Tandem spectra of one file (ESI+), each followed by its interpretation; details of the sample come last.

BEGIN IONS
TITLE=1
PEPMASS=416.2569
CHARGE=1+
108.0807 11 C7H10N+
119.0854 7 C9H11+
120.0807 65 C8H10N+
134.0963 17 C9H12N+
135.0802 10 C9H11O+
146.0963 13 C10H12N+
148.1119 10 C10H14N+
149.0959 8 C10H13O+
158.0963 10 C11H12N+
159.0803 12 C11H11O+
160.1116 8 C11H14N+
161.0959 12 C11H13O+
172.1121 9 C12H14N+
173.0959 12 C12H13O+
174.1276 13 C12H16N+
200.1429 7 C14H18N+
222.1269 10 C16H16N+
228.1381 9 C15H18NO+
250.1580 8 C18H20N+
266.1534 15 C18H20NO+
268.1693 8 C18H22NO+
269.1528 18 C18H21O2+
291.1730 7 C21H23O+
309.1837 13 C21H25O2+
318.1837 7 C22H24NO+ loss of C6H10O
358.2155 68 C25H28NO+ loss of C3H6O
398.2468 9 C28H32NO+ loss of H2O
416.2581 100 C28H34NO2+ precursor
END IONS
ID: Composition C28H34NO2+; not identified further. Likely class: Steroids and steroid derivatives. Retention time: 199 s. Energy setting: 27.5.

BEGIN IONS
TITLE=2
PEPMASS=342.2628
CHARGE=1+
60.0810 9 C3H10N+
85.0283 100 C4H5O2+
181.1585 20 C12H21O+
199.1687 9 C12H23O2+
283.1901 21 C16H27O4+ loss of C3H9N
342.2625 50 C19H36NO4+ precursor
END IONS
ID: Level 3: CAR 12:1 | C19H35NO4 | [M+H]+. The chain is known only by its carbons and double bonds. Retention time: 199 s. Energy setting: 27.5.

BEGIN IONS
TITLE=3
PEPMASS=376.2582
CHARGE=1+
57.0703 1 C4H9+
209.1278 1 C11H17N2O2+
292.2012 1 C16H26N3O2+ loss of C5H8O
293.1850 4 C16H25N2O3+ loss of C5H9N
302.1855 5 C17H24N3O2+ loss of C4H10O
358.2484 2 C21H32N3O2+ loss of H2O
376.2585 100 C21H34N3O3+ precursor
END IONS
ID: Composition C21H34N3O3+; not identified further. Likely class: Benzene and substituted derivatives. Retention time: 202 s. Energy setting: 27.5.

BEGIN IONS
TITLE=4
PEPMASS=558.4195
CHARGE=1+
59.0494 100 C3H7O+
101.0960 5 C6H13O+
115.0753 5 C6H11O2+
117.0908 69 C6H13O2+
171.1374 10 C10H19O2+
175.1331 14 C9H19O3+
END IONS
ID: [M+NH4]+ of C27H56O10: PPG (9), CC(O)COC(C)COC(C)COC(C)COC(C)COC(C)COC(C)COC(C)COC(C)CO. Likely class: Organooxygen compounds. Retention time: 205 s. Energy setting: 27.5.
Chance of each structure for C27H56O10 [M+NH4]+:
  0.96 PPG (9), CC(O)COC(C)COC(C)COC(C)COC(C)COC(C)COC(C)COC(C)COC(C)CO
  0.04 none of these

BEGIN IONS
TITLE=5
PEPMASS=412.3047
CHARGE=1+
60.0810 18 C3H10N+
67.0544 4 C5H7+
81.0698 6 C6H9+
85.0283 88 C4H5O2+
95.0854 7 C7H11+
109.1010 7 C8H13+
121.1009 6 C9H13+
135.1167 5 C10H15+
144.1017 6 C7H14NO2+
145.0493 15 C6H9O4+
191.1792 8 C14H23+
412.3048 100 C23H42NO5+ precursor
END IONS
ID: CAR 16:2;O, C23H41NO5, [M+H]+; acylcarnitine by its class-specific fragments. Retention time: 209 s. Energy setting: 27.5.

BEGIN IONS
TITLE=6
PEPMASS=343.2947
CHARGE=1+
85.0283 5 C4H5O2+
240.2316 100 C15H30NO+
END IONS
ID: Composition C19H39N2O3+; not identified further. Likely class: Carboxylic acids and derivatives. Retention time: 211 s. Energy setting: 27.5.

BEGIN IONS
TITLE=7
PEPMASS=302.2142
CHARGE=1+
67.0543 6 C5H7+
69.0700 10 C5H9+
81.0699 17 C6H9+
83.0854 12 C6H11+
95.0854 24 C7H11+
97.1011 11 C7H13+
107.0856 9 C8H11+
109.1010 23 C8H13+
111.1166 6 C8H15+
119.0854 11 C9H11+
121.1008 6 C9H13+
123.0803 5 C8H11O+
123.1168 11 C9H15+
133.1009 15 C10H13+
137.0959 8 C9H13O+
149.1321 6 C11H17+
151.1117 6 C10H15O+
161.1322 6 C12H17+
163.1475 13 C12H19+
165.1636 100 C12H21+
172.0601 7
189.1635 59 C14H21+
207.1742 35 C14H23O+ loss of C2H9NOS
218.0657 7
240.2316 8 C15H30NO+ loss of CH2OS
241.2347 33
285.0588 6
285.1882 9 C16H29O2S+ loss of NH3
END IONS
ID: Tentative composition C16H32NO2S+. Retention time: 215 s. Energy setting: 27.5.

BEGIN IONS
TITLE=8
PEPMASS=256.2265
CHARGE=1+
57.0702 15 C4H9+
67.0543 26 C5H7+
69.0700 73 C5H9+
81.0699 56 C6H9+
83.0855 68 C6H11+
95.0855 81 C7H11+
97.0647 14 C6H9O+
97.1011 100 C7H13+
107.0853 13 C8H11+
109.1010 52 C8H13+
111.1168 62 C8H15+
119.0854 12 C9H11+
121.1009 53 C9H13+
123.1168 36 C9H15+
125.0956 21 C8H13O+
133.1010 26 C10H13+
135.1166 19 C10H15+
137.0957 12 C9H13O+
137.1324 23 C10H17+
139.1114 33 C9H15O+
147.1166 26
151.1115 18
161.1323 19 C12H17+ loss of C3H13NO2
165.1274 19
179.1790 14 C13H23+ loss of C2H7NO2
203.1792 79 C15H23+ loss of 2 H2O + NH3
221.1896 45 C15H25O+ loss of H2O + NH3
256.2270 19 C15H30NO2+ precursor
END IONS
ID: Composition C15H30NO2+; not identified further. Retention time: 222 s. Energy setting: 27.5.

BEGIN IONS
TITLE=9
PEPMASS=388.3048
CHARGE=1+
60.0810 15 C3H10N+
71.0856 4 C5H11+
85.0283 94 C4H5O2+
103.0390 5 C4H7O3+
111.0440 5 C6H7O2+
129.0544 20 C6H9O3+
145.0493 20 C6H9O4+
147.0649 15 C6H11O4+
209.1893 4 C14H25O+
311.2212 6 C18H31O4+ loss of C3H11NO
332.1333 12
388.3049 100 C21H42NO5+ precursor
END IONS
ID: Level 3: CAR 14:0;O | C21H41NO5 | [M+H]+. Retention time: 224 s. Energy setting: 27.5.

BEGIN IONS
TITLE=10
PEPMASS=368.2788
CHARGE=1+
60.0811 14 C3H10N+
85.0284 100 C4H5O2+
207.1737 5 C14H23O+
309.2057 11 C18H29O4+ loss of C3H9N
368.2789 67 C21H38NO4+ precursor
END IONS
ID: Lipid: CAR 14:2 (C21H37NO4, [M+H]+). Retention time: 225 s. Energy setting: 27.5.

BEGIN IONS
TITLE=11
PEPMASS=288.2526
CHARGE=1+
70.0652 6 C4H8N+
88.0756 100 C4H10NO+
106.0862 19 C4H12NO2+
227.2001 46 C14H27O2+ loss of C2H7NO
288.2530 26 C16H34NO3+ precursor
END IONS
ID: [M+H]+ of C16H33NO3: Lauryl diethanolamide, CCCCCCCCCCCC(=O)N(CCO)CCO, or an isomer much like it. Likely class: Fatty Acyls. Retention time: 228 s. Energy setting: 27.5.

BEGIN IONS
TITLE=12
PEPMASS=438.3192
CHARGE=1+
60.0810 18 C3H10N+
67.0542 5 C5H7+
81.0696 5 C6H9+
85.0283 82 C4H5O2+
89.0598 27
95.0853 4 C7H11+
109.1011 5 C8H13+
119.0857 4 C9H11+
133.0858 18
133.1009 6 C10H13+
135.1161 4 C10H15+
145.0498 8 C6H9O4+
177.1136 4
217.1946 5 C16H25+
239.1482 16
378.2607 3
438.3207 100 C25H44NO5+ precursor
END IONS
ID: acylcarnitine; CAR 18:3;O; C25H43NO5; [M+H]+. Retention time: 238 s. Energy setting: 27.5.

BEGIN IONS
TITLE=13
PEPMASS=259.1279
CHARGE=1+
57.0703 21 C4H9+
71.0855 26 C5H11+
101.0595 42 C5H9O2+
102.0547 25 C4H8NO2+
111.0438 36 C6H7O2+
129.0545 92 C6H9O3+
143.0811 15 C6H11N2O2+
147.0649 79 C6H11O4+
171.0760 17 C7H11N2O3+ loss of C4H8O2
189.0865 100 C7H13N2O4+ loss of C4H6O
199.0712 16 C8H11N2O4+ loss of C3H8O
217.0818 59 C8H13N2O5+ loss of C3H6
231.1337 12 C10H19N2O4+ loss of CO
259.1299 4 C11H19N2O5+ precursor
END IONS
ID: Tentative composition C11H19N2O5+. Retention time: 241 s. Energy setting: 27.5.

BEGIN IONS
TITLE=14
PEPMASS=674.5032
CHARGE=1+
57.0338 7 C3H5O+
59.0494 100 C3H7O+
117.0908 47 C6H13O2+
175.1326 15 C9H19O3+
END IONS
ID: [M+NH4]+ of C33H68O12: PPG (11), CC(O)COC(C)COC(C)COC(C)COC(C)COC(C)COC(C)COC(C)COC(C)COC(C)COC(C)CO. Likely class: Organooxygen compounds. Retention time: 243 s. Energy setting: 27.5.
Chance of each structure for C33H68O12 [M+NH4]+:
  0.94 PPG (11), CC(O)COC(C)COC(C)COC(C)COC(C)COC(C)COC(C)COC(C)COC(C)COC(C)COC(C)CO
  0.06 none of these

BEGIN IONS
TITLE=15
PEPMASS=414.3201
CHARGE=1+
60.0810 16 C3H10N+
85.0283 87 C4H5O2+
95.0854 5 C7H11+
97.1012 4 C7H13+
144.1018 4 C7H14NO2+
145.0492 16 C6H9O4+
193.1952 4 C14H25+
211.2052 4 C14H27O+
414.3205 100 C23H44NO5+ precursor
END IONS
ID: CAR 16:1;O, C23H43NO5, [M+H]+; acylcarnitine by its class-specific fragments. Retention time: 244 s. Energy setting: 27.5.

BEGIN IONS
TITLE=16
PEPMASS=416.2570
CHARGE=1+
60.0812 12 C3H10N+
85.0283 64 C4H5O2+
86.0317 13
95.0853 7 C7H11+
108.0807 11 C7H10N+
120.0807 59 C8H10N+
134.0963 15 C9H12N+
135.0799 9 C9H11O+
146.0960 10 C10H12N+
148.1120 10 C10H14N+
158.0967 9 C11H12N+
159.0800 8 C11H11O+
160.1117 7 C11H14N+
161.0965 10 C11H13O+
172.1120 9 C12H14N+
173.0959 10 C12H13O+
174.1271 12 C12H16N+
222.1270 7 C16H16N+
228.1378 9 C15H18NO+
250.1581 7 C18H20N+
251.1431 8 C18H19O+
266.1531 14 C18H20NO+
268.1696 8 C18H22NO+
269.1526 18 C18H21O2+
309.1833 9 C21H25O2+
358.2159 70 C25H28NO+ loss of C3H6O
398.2472 11 C28H32NO+ loss of H2O
416.2572 100 C28H34NO2+ precursor
END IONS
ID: Composition C28H34NO2+; not identified further. Likely class: Steroids and steroid derivatives. Retention time: 246 s. Energy setting: 27.5.

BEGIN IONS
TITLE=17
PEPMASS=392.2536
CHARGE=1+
57.0702 62 C4H9+
71.0856 12 C5H11+
149.0231 73 C8H5O3+
150.0265 35
167.0341 9 C8H7O4+
168.0367 5
207.1125 9 C11H15N2O2+
224.1391 5 C11H18N3O2+
308.1961 100 C16H26N3O3+ loss of C5H8O
374.2430 57 C21H32N3O3+ loss of H2O
376.2593 7
392.2538 20 C21H34N3O4+ precursor
END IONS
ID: Ion C21H34N3O4+, likely [M+H]+ of C21H33N3O4; structure open. Retention time: 247 s. Energy setting: 27.5.
Chance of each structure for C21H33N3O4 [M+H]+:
  0.19 CC(C)(C)C(=O)Nc1cc(NC(=O)C(C)(C)C)c(O)c(NC(=O)C(C)(C)C)c1 (in silico)
  0.81 none of these

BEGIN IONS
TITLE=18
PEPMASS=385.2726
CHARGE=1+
55.0546 21 C4H7+
57.0339 22 C3H5O+
67.0544 98 C5H7+
79.0543 36 C6H7+
81.0698 100 C6H9+
91.0542 69 C7H7+
93.0700 72 C7H9+
95.0857 25 C7H11+
101.0600 21 C5H9O2+
105.0696 29 C8H9+
107.0851 40 C8H11+
117.0699 36 C9H9+
119.0854 31 C9H11+
127.1112 29 C8H15O+
131.0853 41 C10H11+
133.1010 29 C10H13+
143.0853 20 C11H11+
145.1006 19 C11H13+
147.0631 18
159.1160 24 C12H15+
189.9534 18
274.1474 21
282.2787 39
376.2725 21
385.2731 44 C25H37O3+ precursor
END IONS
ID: Composition C25H37O3+; not identified further. Retention time: 255 s. Energy setting: 27.5.

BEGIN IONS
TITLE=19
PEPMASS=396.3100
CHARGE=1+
60.0810 17 C3H10N+
69.0699 6 C5H9+
85.0283 100 C4H5O2+
97.1010 4 C7H13+
217.1946 4 C16H25+
396.3101 68 C23H42NO4+ precursor
END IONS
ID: Composition C23H42NO4+; not identified further. Likely class: Fatty Acyls. Retention time: 257 s. Energy setting: 27.5.

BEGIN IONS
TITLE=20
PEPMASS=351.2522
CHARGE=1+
57.0702 6 C4H9+
67.0542 10 C5H7+
71.0856 57 C5H11+
81.0698 22 C6H9+
83.0854 10 C6H11+
91.0539 7 C7H7+
93.0698 23 C7H9+
95.0853 24 C7H11+
99.0804 83 C6H11O+
105.0695 10 C8H9+
107.0492 6 C7H7O+
107.0855 25 C8H11+
109.1009 6 C8H13+
119.0853 10 C9H11+
121.1008 20 C9H13+
133.1007 7 C10H13+
135.1167 34 C10H15+
147.1164 8 C11H15+
149.1321 9 C11H17+
151.1113 21 C10H15O+
161.1327 9 C12H17+
163.1114 8 C11H15O+
179.1428 100 C12H19O+
189.1273 6 C13H17O+
246.0681 7
250.0938 7
277.2147 38 C18H29O2+ loss of C3H6O2
351.2534 11 C21H35O4+ precursor
END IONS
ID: Composition C21H35O4+; not identified further. Retention time: 263 s. Energy setting: 27.5.

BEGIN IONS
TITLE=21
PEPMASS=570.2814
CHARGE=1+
57.0338 5
67.0544 20
69.0701 4
79.0542 14
81.0699 17
88.0393 9
89.0597 5
91.0542 16 C7H7+
93.0698 20 C7H9+
95.0855 15 C7H11+
105.0697 9 C8H9+
106.0498 5 C3H8NO3+
107.0855 12 C8H11+
109.1014 6 C8H13+
117.0700 7 C9H9+
119.0855 14 C9H11+
121.1010 10 C9H13+
131.0853 10 C10H11+
133.0858 4
133.1011 10 C10H13+
143.0854 5 C11H11+
145.1010 8 C11H13+
147.1168 5 C11H15+
159.1169 6 C12H15+
161.1326 4 C12H17+
171.1170 5 C13H15+
385.2733 100 C25H37O3+
END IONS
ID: Level 3: C28H44NO9P | [M+H]+ | LPS 22:6 or isomer. Belongs to lysophosphatidylserine. Retention time: 265 s. Energy setting: 27.5.

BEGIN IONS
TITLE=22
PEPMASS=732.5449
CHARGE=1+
59.0495 100 C3H7O+
117.0909 57 C6H13O2+
175.1331 13 C9H19O3+
END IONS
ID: [M+NH4]+ of C36H74O13: PPG (12), CC(O)COC(C)COC(C)COC(C)COC(C)COC(C)COC(C)COC(C)COC(C)COC(C)COC(C)COC(C)CO. Likely class: Organooxygen compounds. Retention time: 265 s. Energy setting: 27.5.
Chance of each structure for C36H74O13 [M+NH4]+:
  0.94 PPG (12), CC(O)COC(C)COC(C)COC(C)COC(C)COC(C)COC(C)COC(C)COC(C)COC(C)COC(C)COC(C)CO
  0.06 none of these

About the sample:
Acquired on: Thermo Q Exactive Orbitrap
Run details: run type: pooled QC; method: positive mode; chromatography: Reversed phase; Imtakt Cadenza CD-C18 (150 x 2.1mm, 3um); sample source: Heart; treatment: Control Diet; genotype: CHCHD10 S55L Het
Data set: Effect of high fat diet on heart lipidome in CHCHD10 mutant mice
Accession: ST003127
